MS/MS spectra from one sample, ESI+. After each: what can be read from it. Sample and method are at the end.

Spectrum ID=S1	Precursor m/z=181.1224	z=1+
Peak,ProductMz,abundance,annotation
1,93.0703,13,C7H9+ (loss of C4H8O2)
2,95.0859,13,C7H11+ (loss of C4H6O2)
3,97.0652,5,C6H9O+ (loss of C5H8O)
4,107.0859,16,C8H11+ (loss of C3H6O2)
5,111.0807,7,
6,116.9722,7,
7,121.1013,4,
8,125.0599,49,C7H9O2+ (loss of C4H8)
9,135.0806,5,
10,135.1169,19,
11,145.1012,9,
12,153.1274,7,C10H17O+ (loss of CO)
13,163.1118,15,C11H15O+ (loss of H2O)
14,181.1223,100,C11H17O2+ (precursor)
Interpretation: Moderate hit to Dihydroactinidiolide, C1=C2C(C)(C)CCCC2(C)OC1=O; C11H16O2 as [M+H]+. The formula is firmer than the structure. Elutes at 306 s.

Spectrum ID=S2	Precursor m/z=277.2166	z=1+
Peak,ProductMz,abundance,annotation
1,55.0550,13,C4H7+
2,63.9997,14,
3,67.0549,25,C5H7+
4,69.0705,15,C5H9+
5,79.0548,60,C6H7+
6,81.0704,34,C6H9+
7,93.0703,100,C7H9+
8,95.0860,29,C7H11+
9,107.0859,62,C8H11+
10,109.1015,14,C8H13+
11,121.1014,71,
12,133.1012,15,
13,135.1169,74,
14,149.1325,28,C11H17+
Interpretation: C18H30O3, seen as [M+H-H2O]+: FA 18:3;O. Elutes at 321 s.

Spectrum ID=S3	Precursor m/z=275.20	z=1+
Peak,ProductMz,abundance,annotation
1,69.0705,25,C5H9+
2,81.0705,31,C6H9+
3,91.0548,46,C7H7+
4,93.0704,24,C7H9+
5,95.0860,35,C7H11+
6,105.0703,76,C8H9+
7,107.0859,23,C8H11+
8,119.0859,100,C9H11+
9,133.1014,74,
10,145.1014,30,
11,147.1170,76,
12,159.1169,34,
13,161.1327,28,C12H17+
14,275.2009,96,C18H27O2+ (precursor)
Interpretation: Lipid FA 18:4;O (C18H28O3, [M+H-H2O]+), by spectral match. Elutes at 320 s.

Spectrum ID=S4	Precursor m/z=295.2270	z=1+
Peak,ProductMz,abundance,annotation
1,55.0187,45,
2,55.0550,50,C4H7+
3,67.0549,88,C5H7+
4,69.0706,42,C5H9+
5,79.0548,38,C6H7+
6,81.0705,100,C6H9+
7,83.0861,64,C6H11+
8,93.0704,71,C7H9+
9,95.0860,78,C7H11+
10,97.1016,40,C7H13+
11,107.0859,53,C8H11+
12,111.0809,96,
13,133.1014,53,
14,165.1279,38,C11H17O+
Interpretation: FA 18:3;O, C18H30O3, [M+H]+ (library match). Only the carbons, unsaturation and extra oxygens of the chain are known. Elutes at 299 s.

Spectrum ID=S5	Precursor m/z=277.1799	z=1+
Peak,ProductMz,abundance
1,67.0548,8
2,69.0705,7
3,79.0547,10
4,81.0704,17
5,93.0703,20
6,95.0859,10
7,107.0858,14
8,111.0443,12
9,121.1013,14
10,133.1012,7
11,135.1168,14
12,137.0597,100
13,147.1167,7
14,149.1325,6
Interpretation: No confident match or formula. Elutes at 314 s.

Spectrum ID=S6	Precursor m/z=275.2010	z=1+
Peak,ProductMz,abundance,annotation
1,67.0550,26,C5H7+
2,69.0706,24,C5H9+
3,81.0705,27,C6H9+
4,91.0548,47,C7H7+
5,93.0704,35,C7H9+
6,95.0861,40,C7H11+
7,105.0704,73,C8H9+
8,107.0860,28,C8H11+
9,119.0859,100,C9H11+
10,133.1014,62,
11,147.1170,75,
12,159.1170,31,
13,161.1327,28,C12H17+
14,275.2009,48,C18H27O2+ (precursor)
Interpretation: Lipid FA 18:4;O (C18H28O3, [M+H-H2O]+), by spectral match. Elutes at 317 s.

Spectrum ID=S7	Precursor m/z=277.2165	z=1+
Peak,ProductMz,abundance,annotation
1,67.0549,28,C5H7+
2,69.0705,20,C5H9+
3,79.0548,35,C6H7+
4,81.0704,47,C6H9+
5,93.0703,72,C7H9+
6,95.0859,35,C7H11+
7,107.0859,48,C8H11+
8,109.1015,19,C8H13+
9,121.1014,50,
10,133.1013,19,
11,135.1169,50,
12,137.0598,100,C8H9O2+
13,149.1325,30,C11H17+
14,277.2166,19,C18H29O2+ (precursor)
Interpretation: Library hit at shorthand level: FA 18:3;O | C18H30O3 | [M+H-H2O]+. Elutes at 313 s.

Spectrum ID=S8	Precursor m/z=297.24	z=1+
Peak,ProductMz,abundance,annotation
1,55.0551,36,C4H7+
2,67.0550,73,C5H7+
3,69.0706,58,C5H9+
4,81.0705,100,C6H9+
5,83.0861,38,C6H11+
6,93.0705,37,C7H9+
7,95.0861,83,C7H11+
8,97.1017,60,C7H13+
9,107.0860,47,C8H11+
10,109.1016,58,C8H13+
11,121.1015,36,
12,125.0964,43,C8H13O+
13,135.1171,36,
14,157.1016,49,
Interpretation: Lipid FA 18:2;O (C18H32O3, [M+H]+), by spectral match. Elutes at 300 s.

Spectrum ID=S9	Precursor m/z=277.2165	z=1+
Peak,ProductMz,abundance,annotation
1,67.0549,42,C5H7+
2,69.0705,27,C5H9+
3,79.0548,55,C6H7+
4,81.0704,58,C6H9+
5,93.0703,100,C7H9+
6,95.0860,46,C7H11+
7,107.0859,67,C8H11+
8,109.1015,29,C8H13+
9,119.0858,25,C9H11+
10,121.1014,54,
11,133.1013,28,
12,135.1169,54,
13,149.1326,31,C11H17+
14,277.2165,47,C18H29O2+ (precursor)
Interpretation: C18H28O2, seen as [M+H]+: FA 18:4. Elutes at 303 s.

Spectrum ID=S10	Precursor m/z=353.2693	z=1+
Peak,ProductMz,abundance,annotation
1,67.0549,77,C5H7+
2,79.0548,36,C6H7+
3,81.0704,100,C6H9+
4,93.0703,73,C7H9+
5,95.0860,94,C7H11+
6,107.0859,63,C8H11+
7,109.1015,45,C8H13+
8,121.1014,58,
9,131.0857,35,C10H11+
10,135.1169,46,
11,145.1012,26,
12,149.1325,38,C11H17+
13,173.1324,29,C13H17+
14,261.2215,32,C18H29O+ (loss of C3H8O3)
Interpretation: Lipid MG 18:3 (C21H36O4, [M+H]+), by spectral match. Elutes at 323 s.

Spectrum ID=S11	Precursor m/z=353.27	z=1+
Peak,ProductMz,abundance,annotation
1,67.0548,80,C5H7+
2,79.0547,38,C6H7+
3,81.0703,100,C6H9+
4,93.0702,65,C7H9+
5,95.0859,92,C7H11+
6,107.0858,62,C8H11+
7,109.1014,49,C8H13+
8,121.1013,50,
9,131.0855,31,C10H11+
10,135.1168,44,
11,145.1012,34,
12,149.1323,37,C11H17+
13,173.1321,26,C13H17+
14,261.2210,40,C18H29O+ (loss of C3H8O3)
Interpretation: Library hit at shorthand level: MG 18:3 | C21H36O4 | [M+H]+. Elutes at 320 s.

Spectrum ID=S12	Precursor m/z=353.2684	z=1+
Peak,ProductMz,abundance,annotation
1,67.0548,69,C5H7+
2,81.0704,100,C6H9+
3,93.0702,51,C7H9+
4,95.0859,85,C7H11+
5,107.0858,50,C8H11+
6,109.1014,55,C8H13+
7,121.1013,55,
8,123.1169,32,C9H15+
9,131.0855,26,C10H11+
10,135.1168,40,
11,145.1012,26,
12,149.1324,34,C11H17+
13,175.1114,28,
14,261.2212,32,C18H29O+ (loss of C3H8O3)
Interpretation: MG 18:3, C21H36O4, [M+H]+ (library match). Elutes at 306 s.

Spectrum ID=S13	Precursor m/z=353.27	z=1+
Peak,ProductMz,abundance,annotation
1,67.0548,74,C5H7+
2,79.0547,27,C6H7+
3,81.0704,100,C6H9+
4,93.0702,59,C7H9+
5,95.0859,82,C7H11+
6,107.0858,55,C8H11+
7,109.1014,55,C8H13+
8,121.1013,60,
9,123.1170,28,C9H15+
10,131.0856,33,C10H11+
11,135.1168,55,
12,145.1012,27,
13,149.1323,38,C11H17+
14,261.2213,54,C18H29O+ (loss of C3H8O3)
Interpretation: [M+H]+ of MG 18:3, C21H36O4; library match, given at the level the spectrum supports. Elutes at 315 s.

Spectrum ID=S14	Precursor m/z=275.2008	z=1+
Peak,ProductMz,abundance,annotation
1,67.0550,19,C5H7+
2,69.0706,20,C5H9+
3,81.0705,25,C6H9+
4,83.0862,20,C6H11+
5,91.0548,44,C7H7+
6,95.0861,37,C7H11+
7,105.0704,71,C8H9+
8,119.0859,100,C9H11+
9,133.1014,63,
10,145.1013,25,
11,147.1170,78,
12,159.1171,35,
13,161.1328,31,C12H17+
14,275.2010,58,C18H27O2+ (precursor)
Interpretation: C18H28O3, seen as [M+H-H2O]+: FA 18:4;O. Elutes at 317 s.

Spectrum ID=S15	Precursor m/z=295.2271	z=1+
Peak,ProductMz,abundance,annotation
1,55.0549,27,C4H7+
2,67.0548,88,C5H7+
3,69.0704,29,C5H9+
4,71.0860,20,C5H11+
5,79.0547,26,C6H7+
6,81.0704,100,C6H9+
7,83.0861,26,C6H11+
8,93.0702,46,C7H9+
9,95.0859,90,C7H11+
10,107.0858,35,C8H11+
11,109.1013,46,C8H13+
12,119.0856,23,C9H11+
13,121.1013,25,
14,133.1013,23,
Interpretation: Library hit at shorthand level: FA 18:3;O | C18H30O3 | [M+H]+. Only the carbons, unsaturation and extra oxygens of the chain are known. Elutes at 306 s.

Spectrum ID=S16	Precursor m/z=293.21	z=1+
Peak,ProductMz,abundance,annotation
1,55.0549,44,C4H7+
2,67.0548,41,C5H7+
3,69.0705,42,C5H9+
4,81.0704,84,C6H9+
5,93.0703,60,C7H9+
6,95.0495,78,C6H7O+
7,95.0859,55,C7H11+
8,105.0702,46,C8H9+
9,107.0858,65,C8H11+
10,119.0857,45,C9H11+
11,121.1013,50,
12,145.1013,53,
13,163.1116,52,C11H15O+
14,293.2064,100,
Interpretation: Lipid FA 18:3;O2 (C18H30O4, [M+H-H2O]+), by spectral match. Elutes at 305 s.

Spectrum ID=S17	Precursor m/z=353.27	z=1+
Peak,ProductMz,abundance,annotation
1,67.0548,71,C5H7+
2,81.0704,100,C6H9+
3,93.0703,69,C7H9+
4,95.0859,77,C7H11+
5,100.1125,59,
6,107.0859,60,C8H11+
7,109.1015,55,C8H13+
8,119.0857,36,C9H11+
9,121.1013,71,
10,123.1170,35,C9H15+
11,135.1169,56,
12,145.1012,37,
13,149.1324,37,C11H17+
14,261.2215,50,C18H29O+ (loss of C3H8O3)
Interpretation: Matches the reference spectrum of MG 18:3: C21H36O4, ion [M+H]+. Elutes at 298 s.

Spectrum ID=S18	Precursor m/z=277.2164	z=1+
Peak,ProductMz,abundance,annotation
1,67.0549,58,C5H7+
2,69.0705,30,C5H9+
3,79.0548,47,C6H7+
4,81.0704,62,C6H9+
5,93.0703,100,C7H9+
6,95.0860,49,C7H11+
7,107.0859,81,C8H11+
8,109.1015,37,C8H13+
9,119.0858,27,C9H11+
10,121.1014,53,
11,133.1013,24,
12,135.1169,56,
13,149.1326,36,C11H17+
14,277.2163,94,C18H29O2+ (precursor)
Interpretation: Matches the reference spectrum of FA 18:4: C18H28O2, ion [M+H]+. Elutes at 296 s.

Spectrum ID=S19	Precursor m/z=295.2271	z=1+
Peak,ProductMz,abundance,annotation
1,55.0550,51,C4H7+
2,67.0548,93,C5H7+
3,69.0705,51,C5H9+
4,79.0548,46,C6H7+
5,81.0704,100,C6H9+
6,83.0860,63,C6H11+
7,93.0703,83,C7H9+
8,95.0859,68,C7H11+
9,97.1016,39,C7H13+
10,107.0860,60,C8H11+
11,109.1015,39,C8H13+
12,111.0807,69,
13,121.1013,40,
14,133.1013,43,
Interpretation: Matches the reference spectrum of FA 18:3;O: C18H30O3, ion [M+H]+. Elutes at 303 s.

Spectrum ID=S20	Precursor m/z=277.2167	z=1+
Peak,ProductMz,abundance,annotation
1,67.0550,43,C5H7+
2,69.0706,30,C5H9+
3,79.0549,43,C6H7+
4,81.0705,60,C6H9+
5,93.0704,100,C7H9+
6,95.0861,55,C7H11+
7,107.0860,70,C8H11+
8,109.1016,31,C8H13+
9,111.0808,44,C7H11O+
10,119.0858,34,C9H11+
11,121.1016,47,
12,133.1013,36,
13,135.1171,45,
14,277.2171,38,C18H29O2+ (precursor)
Interpretation: Lipid FA 18:4 (C18H28O2, [M+H]+), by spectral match. Elutes at 300 s.

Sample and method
Source: Euphorbiaceae
MS platform: Q-Exactive Plus
Preparation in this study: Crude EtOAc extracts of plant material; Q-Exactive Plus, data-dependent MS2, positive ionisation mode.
Sample metadata: method: Q-Exactive Plus, ddMS2, positive mode; setting: New Caledonia; material: plant crude extract; extract: ethyl acetate
Title: New Caledonian Euphorbiaceae part1
Keywords: euphorbiaceae, new-caledonia
